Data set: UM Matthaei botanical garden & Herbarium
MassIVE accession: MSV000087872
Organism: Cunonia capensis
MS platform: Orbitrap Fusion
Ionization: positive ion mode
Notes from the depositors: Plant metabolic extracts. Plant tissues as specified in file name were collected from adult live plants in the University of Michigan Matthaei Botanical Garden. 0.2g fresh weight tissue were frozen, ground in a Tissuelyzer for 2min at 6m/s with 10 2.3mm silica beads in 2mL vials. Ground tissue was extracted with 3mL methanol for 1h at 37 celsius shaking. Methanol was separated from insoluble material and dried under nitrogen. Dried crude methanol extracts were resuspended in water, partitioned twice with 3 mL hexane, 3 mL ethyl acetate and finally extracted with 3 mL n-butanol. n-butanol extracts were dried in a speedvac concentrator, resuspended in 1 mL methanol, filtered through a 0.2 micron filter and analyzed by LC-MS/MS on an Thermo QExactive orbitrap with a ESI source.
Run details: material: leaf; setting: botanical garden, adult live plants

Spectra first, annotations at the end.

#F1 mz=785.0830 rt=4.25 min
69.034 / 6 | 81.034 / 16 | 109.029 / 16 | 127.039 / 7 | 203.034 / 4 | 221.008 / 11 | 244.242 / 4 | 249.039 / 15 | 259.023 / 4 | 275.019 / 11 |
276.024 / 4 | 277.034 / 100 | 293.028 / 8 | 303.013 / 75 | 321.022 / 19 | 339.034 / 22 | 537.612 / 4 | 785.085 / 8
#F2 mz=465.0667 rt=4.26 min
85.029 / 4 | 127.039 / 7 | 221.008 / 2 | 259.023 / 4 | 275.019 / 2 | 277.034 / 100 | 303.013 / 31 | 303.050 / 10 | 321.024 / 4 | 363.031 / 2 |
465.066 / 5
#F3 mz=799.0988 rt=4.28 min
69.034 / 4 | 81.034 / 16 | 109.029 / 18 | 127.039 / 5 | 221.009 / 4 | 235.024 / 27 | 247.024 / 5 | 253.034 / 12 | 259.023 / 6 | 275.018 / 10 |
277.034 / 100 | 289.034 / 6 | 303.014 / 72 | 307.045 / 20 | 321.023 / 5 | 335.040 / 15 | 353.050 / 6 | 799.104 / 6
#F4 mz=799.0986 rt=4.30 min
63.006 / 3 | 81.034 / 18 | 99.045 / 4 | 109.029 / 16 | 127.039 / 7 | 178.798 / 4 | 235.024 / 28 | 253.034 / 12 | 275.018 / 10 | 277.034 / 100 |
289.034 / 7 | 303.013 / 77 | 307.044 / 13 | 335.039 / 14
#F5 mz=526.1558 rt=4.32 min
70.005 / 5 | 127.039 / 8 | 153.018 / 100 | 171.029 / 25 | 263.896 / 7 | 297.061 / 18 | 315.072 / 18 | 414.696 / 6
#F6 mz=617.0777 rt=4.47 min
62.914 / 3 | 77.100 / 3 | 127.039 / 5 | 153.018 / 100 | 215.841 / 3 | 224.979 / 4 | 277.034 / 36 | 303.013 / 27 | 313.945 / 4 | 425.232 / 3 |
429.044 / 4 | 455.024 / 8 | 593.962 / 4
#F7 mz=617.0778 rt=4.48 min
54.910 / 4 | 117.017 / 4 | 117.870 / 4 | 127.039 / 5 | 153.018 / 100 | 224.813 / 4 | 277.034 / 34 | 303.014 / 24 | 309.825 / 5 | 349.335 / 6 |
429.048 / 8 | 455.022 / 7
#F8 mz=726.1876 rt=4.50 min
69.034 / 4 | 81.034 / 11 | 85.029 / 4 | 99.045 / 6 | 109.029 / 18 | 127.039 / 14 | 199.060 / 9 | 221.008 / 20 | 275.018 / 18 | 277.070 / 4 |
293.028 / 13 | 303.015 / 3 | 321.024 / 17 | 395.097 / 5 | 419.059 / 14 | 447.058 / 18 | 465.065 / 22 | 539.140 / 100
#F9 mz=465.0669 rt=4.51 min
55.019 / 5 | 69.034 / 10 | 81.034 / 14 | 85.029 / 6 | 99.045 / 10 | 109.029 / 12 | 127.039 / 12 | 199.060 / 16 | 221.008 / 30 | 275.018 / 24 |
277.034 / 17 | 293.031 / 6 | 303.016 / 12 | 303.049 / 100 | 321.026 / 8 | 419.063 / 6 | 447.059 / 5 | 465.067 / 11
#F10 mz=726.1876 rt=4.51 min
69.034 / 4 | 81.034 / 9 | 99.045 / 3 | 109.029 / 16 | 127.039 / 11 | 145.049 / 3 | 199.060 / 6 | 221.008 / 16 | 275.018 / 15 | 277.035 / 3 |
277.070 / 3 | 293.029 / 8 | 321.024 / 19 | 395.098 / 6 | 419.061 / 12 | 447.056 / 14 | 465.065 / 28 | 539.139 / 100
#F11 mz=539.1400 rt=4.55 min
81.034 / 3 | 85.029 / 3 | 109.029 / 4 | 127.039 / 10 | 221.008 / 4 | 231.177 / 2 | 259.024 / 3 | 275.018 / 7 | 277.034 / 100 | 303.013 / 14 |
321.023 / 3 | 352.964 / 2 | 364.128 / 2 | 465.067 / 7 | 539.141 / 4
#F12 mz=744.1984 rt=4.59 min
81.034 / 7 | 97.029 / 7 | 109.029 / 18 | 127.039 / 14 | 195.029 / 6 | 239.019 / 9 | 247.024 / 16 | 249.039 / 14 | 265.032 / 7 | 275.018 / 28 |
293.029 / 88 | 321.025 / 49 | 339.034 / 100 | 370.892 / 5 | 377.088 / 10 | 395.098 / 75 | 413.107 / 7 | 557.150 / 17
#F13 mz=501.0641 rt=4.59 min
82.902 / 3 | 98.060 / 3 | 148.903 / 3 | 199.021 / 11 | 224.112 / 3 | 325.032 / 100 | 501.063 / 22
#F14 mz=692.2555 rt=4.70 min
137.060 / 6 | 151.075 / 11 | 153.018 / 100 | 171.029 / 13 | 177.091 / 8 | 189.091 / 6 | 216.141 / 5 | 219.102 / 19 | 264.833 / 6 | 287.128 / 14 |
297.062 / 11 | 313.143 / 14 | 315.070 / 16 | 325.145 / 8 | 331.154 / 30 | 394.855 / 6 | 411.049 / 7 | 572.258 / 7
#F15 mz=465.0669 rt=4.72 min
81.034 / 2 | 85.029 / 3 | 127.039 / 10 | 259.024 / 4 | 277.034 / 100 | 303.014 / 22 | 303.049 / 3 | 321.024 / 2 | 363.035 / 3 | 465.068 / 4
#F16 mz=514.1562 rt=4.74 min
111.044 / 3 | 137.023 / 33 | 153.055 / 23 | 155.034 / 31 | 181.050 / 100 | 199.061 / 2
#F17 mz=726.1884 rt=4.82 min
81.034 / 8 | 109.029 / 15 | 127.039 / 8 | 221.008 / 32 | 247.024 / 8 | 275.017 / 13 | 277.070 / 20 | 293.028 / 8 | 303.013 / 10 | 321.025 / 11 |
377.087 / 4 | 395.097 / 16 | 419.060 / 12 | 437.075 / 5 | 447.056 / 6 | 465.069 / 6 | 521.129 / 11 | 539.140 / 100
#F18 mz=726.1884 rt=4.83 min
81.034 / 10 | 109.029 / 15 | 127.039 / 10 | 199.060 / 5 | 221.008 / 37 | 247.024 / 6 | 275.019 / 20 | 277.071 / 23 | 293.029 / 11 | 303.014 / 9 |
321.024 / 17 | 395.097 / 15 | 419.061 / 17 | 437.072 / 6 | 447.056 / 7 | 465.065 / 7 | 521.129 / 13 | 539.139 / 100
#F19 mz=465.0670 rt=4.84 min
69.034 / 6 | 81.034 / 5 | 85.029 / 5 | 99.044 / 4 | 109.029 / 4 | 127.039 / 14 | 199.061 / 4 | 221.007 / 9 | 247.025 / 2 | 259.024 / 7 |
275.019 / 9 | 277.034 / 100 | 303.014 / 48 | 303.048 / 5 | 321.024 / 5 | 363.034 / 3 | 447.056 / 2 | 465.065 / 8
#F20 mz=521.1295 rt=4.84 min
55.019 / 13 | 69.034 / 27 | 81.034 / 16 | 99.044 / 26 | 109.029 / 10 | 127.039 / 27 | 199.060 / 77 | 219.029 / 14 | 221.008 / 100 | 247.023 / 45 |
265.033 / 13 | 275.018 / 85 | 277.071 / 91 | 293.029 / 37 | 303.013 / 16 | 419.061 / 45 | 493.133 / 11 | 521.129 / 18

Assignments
F1 (785.0830): The ion is C34H25O22+. Likely class: Tannins. (p = 1.00).
Peak assignments: 69.034: C4H5O+; 81.034: C5H5O+; 109.029: C6H5O2+; 203.034: C11H7O4+; 249.039: C12H9O6+; 259.023: C13H7O6+; 275.019: C13H7O7+; 277.034: C13H9O7+; 293.028: C13H9O8+; 339.034: C14H11O10+; 785.085: C34H25O22+ (precursor)
F2 (465.0667): The ion is C20H17O13+. Likely class: Tannins.
Peak assignments: 85.029: C4H5O2+; 277.034: C13H9O7+ (C7H8O6 lost); 303.050: C15H11O7+ (C5H6O6 lost); 321.024: C14H9O9+ (C6H8O4 lost); 465.066: C20H17O13+ (precursor)
F3 (799.0988): The ion is C35H27O22+. Likely class: Tannins. (p = 0.99).
Peak assignments: 81.034: C5H5O+; 109.029: C6H5O2+; 235.024: C11H7O6+; 247.024: C12H7O6+; 253.034: C11H9O7+; 259.023: C13H7O6+; 275.018: C13H7O7+; 277.034: C13H9O7+; 289.034: C14H9O7+; 307.045: C14H11O8+; 321.023: C14H9O9+; 335.040: C15H11O9+; 353.050: C15H13O10+; 799.104: C35H27O22+ (precursor)
F4 (799.0986): The ion is C35H27O22+. Likely class: Tannins.
Peak assignments: 81.034: C5H5O+; 99.045: C5H7O2+; 109.029: C6H5O2+; 235.024: C11H7O6+; 253.034: C11H9O7+; 275.018: C13H7O7+; 277.034: C13H9O7+; 289.034: C14H9O7+; 307.044: C14H11O8+; 335.039: C15H11O9+
F5 (526.1558): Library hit: 5,8-dihydroxy-4-oxo-1,2,3,4-tetrahydro-1-naphthalenyl 6-o-(3,4,5-trihydroxybenzoyl)-beta-d-glucopyranoside; C23H24O13; [M+NH4]+; O=C(OCC1OC(OC2CCC(=O)c3c(O)ccc(O)c32)C(O)C(O)C1O)c1cc(O)c(O)c(O)c1. Regioisomers cannot be ruled out by MS2. Class: Benzenoids / Benzene and substituted derivatives.
Peak assignments: 153.018: C7H5O4+; 171.029: C7H7O5+; 297.061: C13H13O8+; 315.072: C13H15O9+
F6 (617.0777): The ion is C27H21O17+. Likely class: Tannins.
Peak assignments: 153.018: C7H5O4+; 277.034: C13H9O7+; 429.044: C20H13O11+ (C7H8O6 lost); 455.024: C21H11O12+ (C6H10O5 lost)
F7 (617.0778): The ion is C27H21O17+. Likely class: Tannins.
Peak assignments: 153.018: C7H5O4+; 277.034: C13H9O7+; 429.048: C20H13O11+ (C7H8O6 lost)
F8 (726.1876): Ion C31H36NO19+, likely [M+NH4]+ of C31H32O19; structure open.
Peak assignments: 81.034: C5H5O+; 99.045: C5H7O2+; 109.029: C6H5O2+; 199.060: C9H11O5+; 275.018: C13H7O7+; 277.070: C14H13O6+; 293.028: C13H9O8+; 321.024: C14H9O9+; 395.097: C18H19O10+; 419.059: C19H15O11+; 447.058: C20H15O12+; 465.065: C20H17O13+; 539.140: C24H27O14+ (C7H9NO5 lost)
F9 (465.0669): Tentative composition C20H17O13+.
Peak assignments: 55.019: C3H3O+; 69.034: C4H5O+; 81.034: C5H5O+; 85.029: C4H5O2+; 99.045: C5H7O2+; 109.029: C6H5O2+; 199.060: C9H11O5+; 275.018: C13H7O7+ (C7H10O6 lost); 277.034: C13H9O7+ (C7H8O6 lost); 293.031: C13H9O8+ (C7H8O5 lost); 303.049: C15H11O7+ (C5H6O6 lost); 321.026: C14H9O9+ (C6H8O4 lost); 419.063: C19H15O11+ (CH2O2 lost); 465.067: C20H17O13+ (precursor)
F10 (726.1876): Ion C31H36NO19+, likely [M+NH4]+ of C31H32O19; structure open. (p = 0.98).
Peak assignments: 81.034: C5H5O+; 109.029: C6H5O2+; 199.060: C9H11O5+; 275.018: C13H7O7+; 293.029: C13H9O8+; 321.024: C14H9O9+; 395.098: C18H19O10+; 419.061: C19H15O11+; 447.056: C20H15O12+; 465.065: C20H17O13+; 539.139: C24H27O14+ (C7H9NO5 lost)
F11 (539.1400): Tentative composition C24H27O14+.
Peak assignments: 275.018: C13H7O7+; 277.034: C13H9O7+; 465.067: C20H17O13+ (C4H10O lost); 539.141: C24H27O14+ (precursor)
F12 (744.1984): Tentative composition C31H38NO20+.
Peak assignments: 81.034: C5H5O+; 97.029: C5H5O2+; 109.029: C6H5O2+; 195.029: C9H7O5+; 239.019: C10H7O7+; 247.024: C12H7O6+; 249.039: C12H9O6+; 275.018: C13H7O7+; 293.029: C13H9O8+; 321.025: C14H9O9+; 339.034: C14H11O10+; 377.088: C18H17O9+; 395.098: C18H19O10+; 413.107: C18H21O11+; 557.150: C24H29O15+ (C7H9NO5 lost)
F13 (501.0641): The ion is C21H18NaO13+. (p = 0.94).
Chance of each structure for C21H18O13 [M+Na]+: O=C(O)C1OC(Oc2cc(O)cc3oc(-c4ccc(O)c(O)c4)c(O)c(=O)c23)C(O)C(O)C1O 0.14; O=C(O)C1OC(Oc2c(O)cc(O)c3c(=O)c(O)c(-c4ccc(O)cc4)oc23)C(O)C(O)C1O 0.06; none of these 0.80
Peak assignments: 199.021: C6H8NaO6+; 325.032: C15H10NaO7+ (C6H8O6 lost); 501.063: C21H18NaO13+ (precursor)
F14 (692.2555): Ion C33H42NO15+, likely [M+NH4]+ of C33H38O15; structure open.
Peak assignments: 137.060: C8H9O2+; 151.075: C9H11O2+; 153.018: C7H5O4+; 171.029: C7H7O5+; 177.091: C11H13O2+; 189.091: C12H13O2+; 219.102: C13H15O3+; 287.128: C17H19O4+; 297.062: C13H13O8+; 313.143: C19H21O4+; 315.070: C13H15O9+; 325.145: C20H21O4+; 331.154: C19H23O5+
F15 (465.0669): The ion is C20H17O13+. Likely class: Tannins. (p = 0.99).
Peak assignments: 277.034: C13H9O7+ (C7H8O6 lost); 465.068: C20H17O13+ (precursor)
F16 (514.1562): Ion C22H28NO13+, likely [M+NH4]+ of C22H24O13; structure open.
Peak assignments: 137.023: C7H5O3+; 153.055: C8H9O3+; 155.034: C7H7O4+; 181.050: C9H9O4+
F17 (726.1884): Ion C31H36NO19+, likely [M+NH4]+ of C31H32O19; structure open. (p = 0.98).
Peak assignments: 81.034: C5H5O+; 109.029: C6H5O2+; 247.024: C12H7O6+; 277.070: C14H13O6+; 293.028: C13H9O8+; 321.025: C14H9O9+; 395.097: C18H19O10+; 419.060: C19H15O11+; 447.056: C20H15O12+; 465.069: C20H17O13+; 521.129: C24H25O13+; 539.140: C24H27O14+ (C7H9NO5 lost)
F18 (726.1884): Ion C31H36NO19+, likely [M+NH4]+ of C31H32O19; structure open. (p = 0.98).
Peak assignments: 81.034: C5H5O+; 109.029: C6H5O2+; 199.060: C9H11O5+; 247.024: C12H7O6+; 275.019: C13H7O7+; 277.071: C14H13O6+; 293.029: C13H9O8+; 321.024: C14H9O9+; 395.097: C18H19O10+; 419.061: C19H15O11+; 437.072: C19H17O12+; 447.056: C20H15O12+; 465.065: C20H17O13+; 521.129: C24H25O13+; 539.139: C24H27O14+ (C7H9NO5 lost)
F19 (465.0670): The ion is C20H17O13+. Likely class: Tannins. (p = 0.99).
Peak assignments: 69.034: C4H5O+; 81.034: C5H5O+; 85.029: C4H5O2+; 109.029: C6H5O2+; 199.061: C9H11O5+; 259.024: C13H7O6+; 275.019: C13H7O7+ (C7H10O6 lost); 277.034: C13H9O7+ (C7H8O6 lost); 321.024: C14H9O9+ (C6H8O4 lost); 465.065: C20H17O13+ (precursor)
F20 (521.1295): Tentative composition C24H25O13+.
Peak assignments: 55.019: C3H3O+; 69.034: C4H5O+; 81.034: C5H5O+; 99.044: C5H7O2+; 109.029: C6H5O2+; 199.060: C9H11O5+; 219.029: C11H7O5+; 247.023: C12H7O6+; 265.033: C12H9O7+; 275.018: C13H7O7+; 277.071: C14H13O6+; 293.029: C13H9O8+; 419.061: C19H15O11+ (C5H10O2 lost); 493.133: C23H25O12+ (CO lost); 521.129: C24H25O13+ (precursor)
